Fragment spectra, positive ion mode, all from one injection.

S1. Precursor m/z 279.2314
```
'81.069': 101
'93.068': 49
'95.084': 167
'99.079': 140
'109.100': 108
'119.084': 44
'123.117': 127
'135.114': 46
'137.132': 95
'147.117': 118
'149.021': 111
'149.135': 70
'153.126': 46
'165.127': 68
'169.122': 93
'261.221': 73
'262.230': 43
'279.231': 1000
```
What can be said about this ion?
Composition C18H31O2+; not identified further. Confidence 1.00. Eluted at 372 s.
Fragment ions: 279.231 precursor; 169.122 C10H17O2+; 165.127 C11H17O+; 153.126 C10H17O+; 147.117 C11H15+; 137.132 C10H17+; 119.084 C9H11+; 109.100 C8H13+; 99.079 C6H11O+; 95.084 C7H11+; 81.069 C6H9+

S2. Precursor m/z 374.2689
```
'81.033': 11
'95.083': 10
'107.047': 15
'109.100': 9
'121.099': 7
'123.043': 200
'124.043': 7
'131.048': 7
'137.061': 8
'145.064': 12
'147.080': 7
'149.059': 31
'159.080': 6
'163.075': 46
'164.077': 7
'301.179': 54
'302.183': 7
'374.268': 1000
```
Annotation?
Composition C23H36NO3+; not identified further. Class: Phenols. Confidence 1.00. Eluted at 342 s.
Fragment ions: 374.268 precursor; 301.179 C19H25O3+ loss of C4H11N; 163.075 C10H11O2+; 149.059 C9H9O2+; 145.064 C10H9O+; 123.043 C7H7O2+; 109.100 C8H13+; 81.033 C5H5O+

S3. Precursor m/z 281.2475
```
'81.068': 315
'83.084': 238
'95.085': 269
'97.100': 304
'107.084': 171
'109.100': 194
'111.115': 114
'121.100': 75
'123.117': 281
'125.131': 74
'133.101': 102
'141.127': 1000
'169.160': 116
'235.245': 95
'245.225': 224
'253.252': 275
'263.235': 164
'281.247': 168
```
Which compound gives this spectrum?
Composition C18H33O2+; not identified further. Confidence 1.00. Eluted at 391 s.
Fragment ions: 281.247 precursor; 263.235 C18H31O+ loss of H2O; 253.252 C17H33O+ loss of CO; 245.225 C18H29+ loss of 2 H2O; 141.127 C9H17O+; 133.101 C10H13+; 125.131 C9H17+; 123.117 C9H15+; 121.100 C9H13+; 111.115 C8H15+; 109.100 C8H13+; 107.084 C8H11+; 97.100 C7H13+; 95.085 C7H11+

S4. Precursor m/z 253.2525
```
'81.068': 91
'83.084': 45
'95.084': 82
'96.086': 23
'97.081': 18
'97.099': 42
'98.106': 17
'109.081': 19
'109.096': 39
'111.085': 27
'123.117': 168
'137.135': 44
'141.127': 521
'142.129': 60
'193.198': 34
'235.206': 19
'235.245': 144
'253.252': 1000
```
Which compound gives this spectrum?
Composition C17H33O+; not identified further. Possibly formed in the source. Confidence 0.95. Eluted at 393 s.
Fragment ions: 253.252 precursor; 141.127 C9H17O+; 123.117 C9H15+; 95.084 C7H11+; 83.084 C6H11+

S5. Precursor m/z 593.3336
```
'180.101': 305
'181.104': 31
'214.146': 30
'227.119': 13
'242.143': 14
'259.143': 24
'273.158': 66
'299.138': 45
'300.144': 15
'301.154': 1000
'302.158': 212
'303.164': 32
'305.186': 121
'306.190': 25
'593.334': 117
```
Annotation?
Composition C33H45N4O6+; not identified further. Class: Tetrapyrroles and derivatives. Confidence 1.00. Eluted at 353 s.
Fragment ions: 593.334 precursor; 305.186 C20H23N3+•; 301.154 C17H21N2O3+; 299.138 C17H19N2O3+; 273.158 C16H21N2O2+; 180.101 C10H14NO2+

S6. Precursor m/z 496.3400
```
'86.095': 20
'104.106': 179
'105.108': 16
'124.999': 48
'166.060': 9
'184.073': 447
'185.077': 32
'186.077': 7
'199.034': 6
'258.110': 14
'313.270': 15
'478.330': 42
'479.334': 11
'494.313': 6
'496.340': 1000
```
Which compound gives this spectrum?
[M+H]+ of LPC 16:0, C24H50NO7P (rule-based lipid annotation). The spectrum gives chain length, not branching or attachment site. Eluted at 344 s.
Fragment ions: 496.340 precursor; 184.073 C5H15NO4P+; 124.999 C2H6O4P+; 104.106 C5H14NO+

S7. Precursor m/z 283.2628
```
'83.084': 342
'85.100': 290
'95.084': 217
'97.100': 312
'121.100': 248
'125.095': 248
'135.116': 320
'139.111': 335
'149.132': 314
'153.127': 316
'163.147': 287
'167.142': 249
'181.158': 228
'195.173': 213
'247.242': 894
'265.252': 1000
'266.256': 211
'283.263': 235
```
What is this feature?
Composition C18H35O2+; not identified further. Confidence 1.00. Eluted at 380 s.
Fragment ions: 283.263 precursor; 265.252 C18H33O+ loss of H2O; 195.173 C13H23O+ loss of C5H12O; 181.158 C12H21O+; 167.142 C11H19O+; 153.127 C10H17O+; 149.132 C11H17+; 139.111 C9H15O+; 135.116 C10H15+; 125.095 C8H13O+; 121.100 C9H13+; 97.100 C7H13+; 95.084 C7H11+; 85.100 C6H13+; 83.084 C6H11+

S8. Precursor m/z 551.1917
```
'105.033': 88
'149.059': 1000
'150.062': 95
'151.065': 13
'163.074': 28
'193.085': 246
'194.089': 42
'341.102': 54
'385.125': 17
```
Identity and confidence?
Ion C30H31O10+, likely [M+H]+ of C30H30O10; structure open. Class: Benzene and substituted derivatives. Confidence 0.98. Eluted at 353 s.
Chance of each structure for C30H30O10 [M+H]+: O=C(OCCOCCOC(=O)c1ccccc1C(=O)OCCOCCOC(=O)c1ccccc1)c1ccccc1 (in silico), p=0.22; other, p=0.78
Fragment ions: 193.085 C11H13O3+; 149.059 C9H9O2+; 105.033 C7H5O+

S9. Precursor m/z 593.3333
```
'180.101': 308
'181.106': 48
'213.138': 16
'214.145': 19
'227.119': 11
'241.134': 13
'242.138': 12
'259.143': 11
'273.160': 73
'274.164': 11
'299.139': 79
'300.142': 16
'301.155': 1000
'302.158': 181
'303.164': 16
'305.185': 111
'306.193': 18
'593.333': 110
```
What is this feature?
Composition C33H45N4O6+; not identified further. Class: Tetrapyrroles and derivatives. Confidence 1.00. Eluted at 352 s.
Fragment ions: 593.333 precursor; 305.185 C17H25N2O3+; 301.155 C20H19N3+•; 180.101 C10H14NO2+

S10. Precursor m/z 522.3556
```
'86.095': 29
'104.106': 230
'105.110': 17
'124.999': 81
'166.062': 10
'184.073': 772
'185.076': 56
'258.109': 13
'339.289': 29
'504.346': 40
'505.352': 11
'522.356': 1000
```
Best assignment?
LPC 18:1, C26H52NO7P, [M+H]+; lysophosphatidylcholine by its class-specific fragments. Eluted at 353 s.
Fragment ions: 522.356 precursor; 184.073 C5H15NO4P+; 124.999 C2H6O4P+; 104.106 C5H14NO+

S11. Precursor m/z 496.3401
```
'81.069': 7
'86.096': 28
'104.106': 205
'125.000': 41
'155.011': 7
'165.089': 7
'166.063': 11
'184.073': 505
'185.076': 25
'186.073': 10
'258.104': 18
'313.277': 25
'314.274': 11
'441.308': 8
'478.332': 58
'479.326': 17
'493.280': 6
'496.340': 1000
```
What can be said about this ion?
[M+H]+ of LPC 16:0, C24H50NO7P (rule-based lipid annotation). Eluted at 345 s.
Fragment ions: 496.340 precursor; 184.073 C5H15NO4P+; 125.000 C2H6O4P+; 104.106 C5H14NO+; 86.096 C5H12N+

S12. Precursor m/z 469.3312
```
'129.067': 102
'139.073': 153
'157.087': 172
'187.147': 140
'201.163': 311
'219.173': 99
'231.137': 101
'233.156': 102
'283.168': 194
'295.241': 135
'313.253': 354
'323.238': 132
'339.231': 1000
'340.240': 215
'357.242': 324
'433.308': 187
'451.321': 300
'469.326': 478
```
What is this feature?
Composition C30H45O4+; not identified further. Confidence 0.98. Eluted at 346 s.
Fragment ions: 469.326 precursor; 433.308 C30H41O2+ loss of 2 H2O; 357.242 C23H33O3+; 339.231 C23H31O2+; 295.241 C22H31+; 283.168 C19H23O2+; 231.137 C15H19O2+; 219.173 C15H23O+; 201.163 C15H21+; 187.147 C14H19+

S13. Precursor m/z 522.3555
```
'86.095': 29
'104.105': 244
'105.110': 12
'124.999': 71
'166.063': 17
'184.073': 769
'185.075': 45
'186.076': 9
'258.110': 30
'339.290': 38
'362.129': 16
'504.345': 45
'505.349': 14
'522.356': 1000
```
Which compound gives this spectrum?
Level 3: LPC 18:1 | C26H52NO7P | [M+H]+. The chain is known only by its carbons and double bonds. Eluted at 355 s.
Fragment ions: 522.356 precursor; 184.073 C5H15NO4P+; 124.999 C2H6O4P+

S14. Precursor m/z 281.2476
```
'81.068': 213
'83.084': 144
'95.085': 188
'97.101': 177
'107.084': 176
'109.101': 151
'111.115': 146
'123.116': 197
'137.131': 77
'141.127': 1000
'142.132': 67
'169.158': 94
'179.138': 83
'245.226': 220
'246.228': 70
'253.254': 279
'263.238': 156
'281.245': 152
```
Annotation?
Composition C18H33O2+; not identified further. Confidence 1.00. Eluted at 393 s.
Fragment ions: 281.245 precursor; 169.158 C11H21O+; 141.127 C9H17O+; 137.131 C10H17+; 123.116 C9H15+; 111.115 C8H15+; 109.101 C8H13+; 107.084 C8H11+; 97.101 C7H13+; 95.085 C7H11+; 83.084 C6H11+

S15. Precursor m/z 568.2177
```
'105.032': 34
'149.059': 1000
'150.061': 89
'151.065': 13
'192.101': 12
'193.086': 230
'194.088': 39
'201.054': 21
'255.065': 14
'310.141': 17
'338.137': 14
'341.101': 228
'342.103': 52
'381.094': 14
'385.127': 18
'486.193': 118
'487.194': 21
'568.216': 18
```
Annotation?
Ion C30H34NO10+, likely [M+NH4]+ of C30H30O10; structure open. Class: Benzene and substituted derivatives. Confidence 0.97. Eluted at 353 s.
Chance of each structure for C30H30O10 [M+NH4]+: O=C(OCCOCCOC(=O)c1ccccc1C(=O)OCCOCCOC(=O)c1ccccc1)c1ccccc1 (in silico), p=0.15; O=C(OCCOCCOC(=O)c1ccc(C(=O)OCCOCCOC(=O)c2ccccc2)cc1)c1ccccc1 (in silico), p=0.06; other, p=0.79
Fragment ions: 568.216 precursor; 341.101 C19H17O6+; 193.086 C11H13O3+; 149.059 C9H9O2+

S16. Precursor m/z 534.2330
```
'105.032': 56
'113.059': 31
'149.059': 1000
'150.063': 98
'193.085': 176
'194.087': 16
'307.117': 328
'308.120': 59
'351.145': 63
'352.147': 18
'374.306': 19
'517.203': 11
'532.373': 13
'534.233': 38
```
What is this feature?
Ion C27H36NO10+, likely [M+NH4]+ of C27H32O10; structure open. Class: Benzene and substituted derivatives. Confidence 0.98. Eluted at 339 s.
Chance of each structure for C27H32O10 [M+NH4]+: O=C(CCCC(=O)OCCOCCOC(=O)c1ccccc1)OCCOCCOC(=O)c1ccccc1 (in silico), p=0.20; other, p=0.80
Fragment ions: 534.233 precursor; 193.085 C11H13O3+; 149.059 C9H9O2+

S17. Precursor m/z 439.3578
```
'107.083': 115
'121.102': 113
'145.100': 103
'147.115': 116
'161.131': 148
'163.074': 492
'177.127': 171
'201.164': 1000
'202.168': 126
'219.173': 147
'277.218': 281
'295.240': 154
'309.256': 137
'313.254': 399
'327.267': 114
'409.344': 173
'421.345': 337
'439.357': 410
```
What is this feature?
Composition C30H47O2+; not identified further. Confidence 0.98. Eluted at 359 s.
Chance of each structure for C30H48O3 [M+H-H2O]+: Trametenolic acid, CC(C)=CCCC(C(=O)O)C1CCC2(C)C3=C(CCC12C)C1(C)CCC(O)C(C)(C)C1CC3, p=0.14; other, p=0.86
Fragment ions: 439.357 precursor; 421.345 C30H45O+ loss of H2O; 409.344 C29H45O+ loss of CH2O; 327.267 C23H35O+; 309.256 C23H33+; 295.240 C22H31+; 219.173 C15H23O+; 201.164 C15H21+; 177.127 C12H17O+; 163.074 C10H11O2+; 161.131 C12H17+; 147.115 C11H15+; 145.100 C11H13+

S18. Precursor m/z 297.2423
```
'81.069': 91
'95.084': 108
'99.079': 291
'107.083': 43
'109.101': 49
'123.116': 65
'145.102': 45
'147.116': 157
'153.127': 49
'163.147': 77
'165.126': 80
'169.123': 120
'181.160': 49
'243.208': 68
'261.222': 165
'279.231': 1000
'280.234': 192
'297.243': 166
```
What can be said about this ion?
Ion C18H33O3+, likely [M+H]+ of C18H32O3; structure open. Class: Fatty Acyls. Confidence 0.94. Eluted at 373 s.
Fragment ions: 297.243 precursor; 279.231 C18H31O2+ loss of H2O; 165.126 C11H17O+; 163.147 C12H19+; 153.127 C10H17O+; 147.116 C11H15+; 123.116 C9H15+; 109.101 C8H13+; 99.079 C6H11O+; 81.069 C6H9+

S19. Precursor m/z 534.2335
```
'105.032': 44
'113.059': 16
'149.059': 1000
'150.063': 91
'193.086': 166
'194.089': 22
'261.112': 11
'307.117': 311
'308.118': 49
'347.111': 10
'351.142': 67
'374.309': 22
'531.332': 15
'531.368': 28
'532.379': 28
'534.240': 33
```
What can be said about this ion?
Ion C27H36NO10+, likely [M+NH4]+ of C27H32O10; structure open. Class: Benzene and substituted derivatives. Confidence 0.98. Eluted at 340 s.
Chance of each structure for C27H32O10 [M+NH4]+: O=C(CCCC(=O)OCCOCCOC(=O)c1ccccc1)OCCOCCOC(=O)c1ccccc1 (in silico), p=0.20; other, p=0.80
Fragment ions: 351.142 C18H23O7+; 307.117 C16H19O6+; 149.059 C9H9O2+

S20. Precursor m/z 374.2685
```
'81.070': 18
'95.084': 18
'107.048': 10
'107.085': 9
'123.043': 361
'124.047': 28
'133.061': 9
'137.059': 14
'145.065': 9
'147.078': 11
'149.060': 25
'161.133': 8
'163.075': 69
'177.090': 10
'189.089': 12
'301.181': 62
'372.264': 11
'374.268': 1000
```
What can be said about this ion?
Composition C23H36NO3+; not identified further. Class: Phenols. Confidence 1.00. Eluted at 341 s.
Fragment ions: 374.268 precursor; 163.075 C10H11O2+; 149.060 C9H9O2+; 123.043 C7H7O2+; 95.084 C7H11+; 81.070 C6H9+

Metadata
Sample origin: Homo sapiens
Instrument: maXis
Preparation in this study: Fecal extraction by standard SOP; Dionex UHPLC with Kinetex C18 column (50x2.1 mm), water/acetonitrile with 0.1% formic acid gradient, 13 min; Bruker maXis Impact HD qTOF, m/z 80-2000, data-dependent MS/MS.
Sample metadata: material: feces
Dataset: Danone fermentation study
Repository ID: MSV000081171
